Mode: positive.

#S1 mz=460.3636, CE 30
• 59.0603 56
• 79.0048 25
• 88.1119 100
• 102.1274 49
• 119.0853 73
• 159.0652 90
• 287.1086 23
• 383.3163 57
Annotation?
Composition C25H50NO6+; not identified further. (p = 0.96). RT 1100 s.
Peaks:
119.0853 C9H11+
159.0652 C7H11O4+

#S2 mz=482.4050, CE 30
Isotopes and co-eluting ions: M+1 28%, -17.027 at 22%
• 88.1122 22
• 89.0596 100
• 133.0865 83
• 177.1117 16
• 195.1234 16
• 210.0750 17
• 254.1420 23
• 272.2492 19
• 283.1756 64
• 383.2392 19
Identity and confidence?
Composition C25H56NO7+; not identified further. Class: Organooxygen compounds. (p = 0.98). RT 1100 s.
Peaks:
283.1756 C12H27O7+

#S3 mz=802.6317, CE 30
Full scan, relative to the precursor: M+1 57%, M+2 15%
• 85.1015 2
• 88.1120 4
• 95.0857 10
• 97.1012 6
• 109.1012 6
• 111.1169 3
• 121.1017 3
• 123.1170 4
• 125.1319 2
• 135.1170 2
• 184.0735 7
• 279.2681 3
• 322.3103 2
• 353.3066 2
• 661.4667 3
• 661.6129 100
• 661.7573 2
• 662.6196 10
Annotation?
Composition C45H89NO8P+; not identified further. Class: Glycerophospholipids. (p = 1.00). RT 1101 s.
Peaks:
95.0857 C7H11+
97.1012 C7H13+
109.1012 C8H13+
184.0735 C5H15NO4P+
661.6129 C43H81O4+
662.6196 C39H85NO4P+

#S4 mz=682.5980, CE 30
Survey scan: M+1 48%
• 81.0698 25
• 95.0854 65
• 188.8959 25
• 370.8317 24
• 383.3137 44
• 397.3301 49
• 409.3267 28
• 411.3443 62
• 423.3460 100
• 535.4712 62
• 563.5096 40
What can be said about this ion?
triacylglycerol; TG 38:1; C41H76O6; [M+NH4]+. RT 1101 s.
Peaks:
81.0698 C6H9+
95.0854 C7H11+
397.3301 C24H45O4+
423.3460 C26H47O4+
535.4712 C34H63O4+

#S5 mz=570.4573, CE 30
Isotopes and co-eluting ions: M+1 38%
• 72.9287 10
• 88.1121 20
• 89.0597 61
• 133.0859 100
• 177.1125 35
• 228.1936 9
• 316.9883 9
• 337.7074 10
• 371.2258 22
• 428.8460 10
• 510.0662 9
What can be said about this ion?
Likely formula C29H60O9 ([M+NH4]+, ion C29H64NO9+). Class: Organooxygen compounds. (p = 0.91). RT 1102 s.
Peaks:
89.0597 C4H9O2+
133.0859 C6H13O3+
177.1125 C8H17O4+
371.2258 C16H35O9+
Ranked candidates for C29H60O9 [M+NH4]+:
0.26 CCCCCCCCCCCC(C)OCCOCCOCCOCCOCCOCCOCCOCCO
0.14 CCCCCCCCCCCCCOCCOCCOCCOCCOCCOCCOCCOCCO
0.04 CCCCCCCCCCC(CC)OCCOCCOCCOCCOCCOCCOCCOCCO (in silico)
0.03 CCCCCCC(CCCCCC)OCCOCCOCCOCCOCCOCCOCCOCCO (in silico)
0.53 something else

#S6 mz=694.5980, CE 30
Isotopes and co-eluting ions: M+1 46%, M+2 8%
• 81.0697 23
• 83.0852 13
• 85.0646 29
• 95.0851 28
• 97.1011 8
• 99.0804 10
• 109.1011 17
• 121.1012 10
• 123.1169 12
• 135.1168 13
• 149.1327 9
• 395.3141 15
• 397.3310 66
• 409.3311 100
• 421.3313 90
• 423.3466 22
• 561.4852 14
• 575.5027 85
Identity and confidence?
Lipid: TG 39:2 (C42H76O6, [M+NH4]+). RT 1103 s.
Peaks:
81.0697 C6H9+
83.0852 C6H11+
85.0646 C5H9O+
95.0851 C7H11+
97.1011 C7H13+
99.0804 C6H11O+
109.1011 C8H13+
121.1012 C9H13+
123.1169 C9H15+
135.1168 C10H15+
149.1327 C11H17+
395.3141 C24H43O4+
397.3310 C24H45O4+
409.3311 C25H45O4+
421.3313 C26H45O4+
423.3466 C26H47O4+
561.4852 C36H65O4+
575.5027 C37H67O4+

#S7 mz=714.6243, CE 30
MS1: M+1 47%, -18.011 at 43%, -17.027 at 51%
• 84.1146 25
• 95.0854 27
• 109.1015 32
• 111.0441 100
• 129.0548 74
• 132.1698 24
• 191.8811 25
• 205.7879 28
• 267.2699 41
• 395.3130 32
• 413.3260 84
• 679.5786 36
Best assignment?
Likely formula C42H80O7 ([M+NH4]+, ion C42H84NO7+). (p = 0.95). RT 1103 s.
Peaks:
95.0854 C7H11+
109.1015 C8H13+
111.0441 C6H7O2+
129.0548 C6H9O3+
413.3260 C24H45O5+
Ranked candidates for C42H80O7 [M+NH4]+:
0.14 CCCCCCCCCCCCCCCCCC(=O)OC(CO)C1OCC(O)C1OC(=O)CCCCCCCCCCCCCCCCC
0.08 CC(C)CCCCCCCCCCCCCCC(=O)OCC(OC(=O)CCCCCCCCCCCCCCC(C)C)C1OCC(O)C1O
0.08 CCCCCCCCCCCCCCCCCC(=O)OCC(OC(=O)CCCCCCCCCCCCCCCCC)C1OCC(O)C1O
0.06 CCCCCCCCCCCCCCCCCC(=O)OCC1OCC(O)C(OC(=O)CCCCCCCCCCCCCCCCC)C1O
0.05 CCCCCCCCCCCCCCCCCC(=O)OC1CC(CO)OC1(CO)OC(=O)CCCCCCCCCCCCCCCCC
0.59 something else

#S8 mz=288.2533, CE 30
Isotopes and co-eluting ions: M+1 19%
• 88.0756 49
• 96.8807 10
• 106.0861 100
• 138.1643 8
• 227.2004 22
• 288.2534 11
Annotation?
[M+H]+ of C16H33NO3: Lauryl diethanolamide, CCCCCCCCCCCC(=O)N(CCO)CCO, or an isomer much like it. Class: Fatty Acyls. (p = 0.99). RT 1103 s.
Peaks:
88.0756 C4H10NO+
106.0861 C4H12NO2+
227.2004 C14H27O2+ (C2H7NO lost)
288.2534 C16H34NO3+ (precursor)
Ranked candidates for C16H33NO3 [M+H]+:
0.16 Lauryl diethanolamide, CCCCCCCCCCCC(=O)N(CCO)CCO
0.84 something else

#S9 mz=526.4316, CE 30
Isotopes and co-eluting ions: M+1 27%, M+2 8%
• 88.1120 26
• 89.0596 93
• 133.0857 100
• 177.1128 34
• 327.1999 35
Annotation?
Composition C27H60NO8+; not identified further. Class: Organooxygen compounds. (p = 0.94). RT 1103 s.
Peaks:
327.1999 C14H31O8+

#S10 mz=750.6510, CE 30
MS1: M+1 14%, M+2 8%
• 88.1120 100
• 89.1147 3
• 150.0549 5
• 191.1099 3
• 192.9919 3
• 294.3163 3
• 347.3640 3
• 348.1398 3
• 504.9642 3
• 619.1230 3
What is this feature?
Unknown. RT 1103 s.

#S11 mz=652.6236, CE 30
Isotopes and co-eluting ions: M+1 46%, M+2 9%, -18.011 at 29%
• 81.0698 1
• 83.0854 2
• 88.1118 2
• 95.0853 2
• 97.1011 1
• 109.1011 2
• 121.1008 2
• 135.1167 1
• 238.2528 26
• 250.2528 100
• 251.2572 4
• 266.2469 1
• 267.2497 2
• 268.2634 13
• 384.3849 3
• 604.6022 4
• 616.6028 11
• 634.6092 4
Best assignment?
Likely formula C41H81NO4 ([M+H]+, ion C41H82NO4+). Class: Sphingolipids. (p = 0.99). RT 1104 s.
Peaks:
238.2528 C16H32N+
250.2528 C17H32N+
268.2634 C17H34NO+
604.6022 C40H78NO2+ (CH4O2 lost)
616.6028 C41H78NO2+ (2 H2O lost)

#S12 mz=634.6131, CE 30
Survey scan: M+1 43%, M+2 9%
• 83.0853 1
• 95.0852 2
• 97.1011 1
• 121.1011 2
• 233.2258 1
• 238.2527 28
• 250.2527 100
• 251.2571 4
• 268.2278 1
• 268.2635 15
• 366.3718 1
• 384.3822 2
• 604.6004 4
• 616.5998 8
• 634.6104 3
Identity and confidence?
Likely formula C41H79NO3 ([M+H]+, ion C41H80NO3+). Class: Sphingolipids. (p = 0.99). RT 1104 s.
Peaks:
238.2527 C16H32N+
250.2527 C17H32N+
268.2635 C17H34NO+
616.5998 C41H78NO2+ (H2O lost)
634.6104 C41H80NO3+ (precursor)

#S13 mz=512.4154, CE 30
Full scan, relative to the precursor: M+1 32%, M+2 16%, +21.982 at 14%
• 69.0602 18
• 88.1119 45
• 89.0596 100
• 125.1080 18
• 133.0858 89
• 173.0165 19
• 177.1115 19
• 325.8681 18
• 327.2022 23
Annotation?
Composition C26H58NO8+; not identified further. Class: Organooxygen compounds. (p = 0.99). RT 1105 s.
Peaks:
89.0596 C4H9O2+
133.0858 C6H13O3+
177.1115 C8H17O4+

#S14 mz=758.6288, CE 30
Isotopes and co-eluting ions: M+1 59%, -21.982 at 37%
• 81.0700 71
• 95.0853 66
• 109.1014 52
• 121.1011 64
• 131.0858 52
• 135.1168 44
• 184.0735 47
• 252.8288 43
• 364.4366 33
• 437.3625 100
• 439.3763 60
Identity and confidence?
Ion C47H84NO6+; neutral C47H80O6, RDBE 8; structure open. RT 1105 s.
Peaks:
81.0700 C6H9+
95.0853 C7H11+
109.1014 C8H13+
121.1011 C9H13+
131.0858 C10H11+
135.1168 C10H15+
184.0735 C9H12O4+•
437.3625 C27H49O4+
439.3763 C27H51O4+

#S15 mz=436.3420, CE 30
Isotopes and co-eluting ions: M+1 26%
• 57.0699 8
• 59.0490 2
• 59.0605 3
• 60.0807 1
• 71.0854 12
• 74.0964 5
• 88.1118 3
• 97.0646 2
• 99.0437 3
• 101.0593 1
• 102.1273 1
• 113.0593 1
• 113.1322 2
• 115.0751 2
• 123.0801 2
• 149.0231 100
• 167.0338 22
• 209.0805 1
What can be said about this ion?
Likely formula C26H42O4 ([M+NH4]+, ion C26H46NO4+). Class: Benzene and substituted derivatives. (p = 0.97). RT 1105 s.
Peaks:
57.0699 C4H9+
71.0854 C5H11+
149.0231 C8H5O3+
167.0338 C8H7O4+

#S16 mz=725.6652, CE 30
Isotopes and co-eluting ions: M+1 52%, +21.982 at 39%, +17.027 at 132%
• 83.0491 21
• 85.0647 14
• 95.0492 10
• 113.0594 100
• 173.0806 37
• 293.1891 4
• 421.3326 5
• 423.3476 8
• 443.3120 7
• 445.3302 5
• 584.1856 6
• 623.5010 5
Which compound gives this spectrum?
Formula C45H88O6 ([M+H]+), rings plus double bonds: 2. No structure assigned. RT 1106 s.
Peaks:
83.0491 C5H7O+
85.0647 C5H9O+
95.0492 C6H7O+
113.0594 C6H9O2+
173.0806 C8H13O4+

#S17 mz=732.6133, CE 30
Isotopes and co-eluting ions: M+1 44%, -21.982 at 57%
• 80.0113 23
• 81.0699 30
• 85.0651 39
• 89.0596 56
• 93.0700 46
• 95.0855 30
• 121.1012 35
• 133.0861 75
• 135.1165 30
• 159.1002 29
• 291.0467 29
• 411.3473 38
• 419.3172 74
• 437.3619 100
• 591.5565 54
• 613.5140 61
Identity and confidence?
Composition C45H82NO6+; not identified further. Class: Glycerolipids. (p = 0.93). RT 1106 s.
Peaks:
81.0699 C6H9+
85.0651 C5H9O+
93.0700 C7H9+
95.0855 C7H11+
121.1012 C9H13+
135.1165 C10H15+
411.3473 C25H47O4+
437.3619 C27H49O4+

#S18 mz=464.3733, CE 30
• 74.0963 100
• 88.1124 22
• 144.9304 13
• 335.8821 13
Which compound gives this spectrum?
Composition C28H50NO4+; not identified further. (p = 0.93). RT 1106 s.
Peaks:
74.0963 C4H12N+
88.1124 C5H14N+

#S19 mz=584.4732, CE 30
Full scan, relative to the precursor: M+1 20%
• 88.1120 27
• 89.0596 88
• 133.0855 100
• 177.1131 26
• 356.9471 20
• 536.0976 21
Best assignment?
Composition C30H66NO9+; not identified further. Class: Organooxygen compounds. (p = 0.97). RT 1106 s.
Peaks:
89.0596 C4H9O2+
133.0855 C6H13O3+

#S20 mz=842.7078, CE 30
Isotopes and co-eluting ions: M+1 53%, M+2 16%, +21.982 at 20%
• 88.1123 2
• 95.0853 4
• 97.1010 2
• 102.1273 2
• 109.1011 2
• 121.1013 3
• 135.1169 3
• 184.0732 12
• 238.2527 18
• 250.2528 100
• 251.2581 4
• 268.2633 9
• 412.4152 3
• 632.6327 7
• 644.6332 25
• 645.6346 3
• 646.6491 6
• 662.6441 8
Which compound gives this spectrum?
Lipid HexCer 43:1;O3 (C49H95NO9, [M+H]+); chains and positions are not fixed. (p = 0.96). RT 1107 s.
Peaks:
184.0732 C9H12O4+•
238.2527 C16H32N+
250.2528 C17H32N+
268.2633 C17H34NO+
632.6327 C42H82NO2+
644.6332 C43H82NO2+
646.6491 C43H84NO2+
662.6441 C43H84NO3+

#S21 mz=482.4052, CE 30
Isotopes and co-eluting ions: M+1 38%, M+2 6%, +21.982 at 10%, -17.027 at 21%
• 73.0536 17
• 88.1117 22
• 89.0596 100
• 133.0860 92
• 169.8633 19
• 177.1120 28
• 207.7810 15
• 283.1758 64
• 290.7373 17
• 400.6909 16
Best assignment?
Composition C25H56NO7+; not identified further. Class: Organooxygen compounds. (p = 0.98). RT 1107 s.

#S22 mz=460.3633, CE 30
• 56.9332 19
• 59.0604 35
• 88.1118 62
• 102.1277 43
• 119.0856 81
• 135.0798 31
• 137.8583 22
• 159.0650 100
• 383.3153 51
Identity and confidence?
Composition C25H50NO6+; not identified further. (p = 0.96). RT 1107 s.
Peaks:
119.0856 C9H11+
135.0798 C9H11O+
159.0650 C7H11O4+
383.3153 C23H43O4+ (C2H7NO2 lost)

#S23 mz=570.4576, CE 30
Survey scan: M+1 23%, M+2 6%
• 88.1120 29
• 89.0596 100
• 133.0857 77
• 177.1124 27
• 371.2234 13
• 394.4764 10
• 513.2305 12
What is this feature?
Composition C29H64NO9+; not identified further. Class: Organooxygen compounds. (p = 0.97). RT 1108 s.
Peaks:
89.0596 C4H9O2+
133.0857 C6H13O3+
177.1124 C8H17O4+

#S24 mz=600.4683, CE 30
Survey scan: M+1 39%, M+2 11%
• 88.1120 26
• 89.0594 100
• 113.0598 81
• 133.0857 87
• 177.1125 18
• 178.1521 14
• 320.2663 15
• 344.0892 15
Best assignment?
Composition C30H66NO10+; not identified further. Class: Organooxygen compounds. (p = 0.90). RT 1108 s.
Peaks:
89.0594 C4H9O2+
113.0598 C6H9O2+
133.0857 C6H13O3+
177.1125 C8H17O4+

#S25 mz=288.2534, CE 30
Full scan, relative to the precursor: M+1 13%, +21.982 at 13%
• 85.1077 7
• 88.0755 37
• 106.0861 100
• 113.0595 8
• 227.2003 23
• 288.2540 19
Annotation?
[M+H]+ of C16H33NO3: Lauryl diethanolamide, CCCCCCCCCCCC(=O)N(CCO)CCO, or an isomer much like it. Class: Fatty Acyls. (p = 0.99). RT 1109 s.
Peaks:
88.0755 C4H10NO+
106.0861 C4H12NO2+
113.0595 C6H9O2+
227.2003 C14H27O2+ (C2H7NO lost)
288.2540 C16H34NO3+ (precursor)
Ranked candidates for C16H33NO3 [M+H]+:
0.16 Lauryl diethanolamide, CCCCCCCCCCCC(=O)N(CCO)CCO
0.84 something else

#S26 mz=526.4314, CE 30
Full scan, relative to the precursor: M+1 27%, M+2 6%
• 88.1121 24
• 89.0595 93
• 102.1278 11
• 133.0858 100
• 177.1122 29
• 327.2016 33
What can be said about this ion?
Composition C27H60NO8+; not identified further. Class: Organooxygen compounds. (p = 0.99). RT 1109 s.
Peaks:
327.2016 C14H31O8+

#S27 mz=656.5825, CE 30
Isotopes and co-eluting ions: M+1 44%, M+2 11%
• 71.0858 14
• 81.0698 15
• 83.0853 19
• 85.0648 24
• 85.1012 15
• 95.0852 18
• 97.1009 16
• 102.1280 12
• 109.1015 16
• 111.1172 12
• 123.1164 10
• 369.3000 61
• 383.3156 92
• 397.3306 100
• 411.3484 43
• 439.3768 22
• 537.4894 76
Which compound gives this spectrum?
Composition C39H78NO6+; not identified further. Class: Glycerolipids. (p = 0.99). RT 1109 s.
Peaks:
71.0858 C5H11+
81.0698 C6H9+
83.0853 C6H11+
85.0648 C5H9O+
85.1012 C6H13+
95.0852 C7H11+
97.1009 C7H13+
109.1015 C8H13+
111.1172 C8H15+
123.1164 C9H15+
369.3000 C22H41O4+
383.3156 C23H43O4+
397.3306 C24H45O4+
439.3768 C27H51O4+
537.4894 C37H63NO+•

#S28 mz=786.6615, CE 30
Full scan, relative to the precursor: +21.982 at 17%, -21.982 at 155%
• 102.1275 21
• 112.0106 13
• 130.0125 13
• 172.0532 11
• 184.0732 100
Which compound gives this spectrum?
No confident match or formula. RT 1109 s.

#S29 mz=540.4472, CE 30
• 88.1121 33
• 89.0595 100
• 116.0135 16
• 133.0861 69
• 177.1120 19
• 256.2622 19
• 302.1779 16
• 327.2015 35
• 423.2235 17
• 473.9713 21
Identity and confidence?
Composition C28H62NO8+; not identified further. Class: Organooxygen compounds. (p = 0.98). RT 1110 s.
Peaks:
256.2622 C16H34NO+
327.2015 C14H31O8+

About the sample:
Organism: Caenorhabditis elegans
Mass spectrometer: Thermo Orbitrap ID-X Tribrid
Sample metadata: material: whole worms (day 1 adults); time: day 1 adult; medium: NGM plates with OP50, 51 mM NaCl; method: positive mode lipidomics, C18; genotype: wild type; chromatography: Reversed phase; Thermo Accucore Vanquish C18+ UHPLC (100 x 2.1mm, 1.5um)
Data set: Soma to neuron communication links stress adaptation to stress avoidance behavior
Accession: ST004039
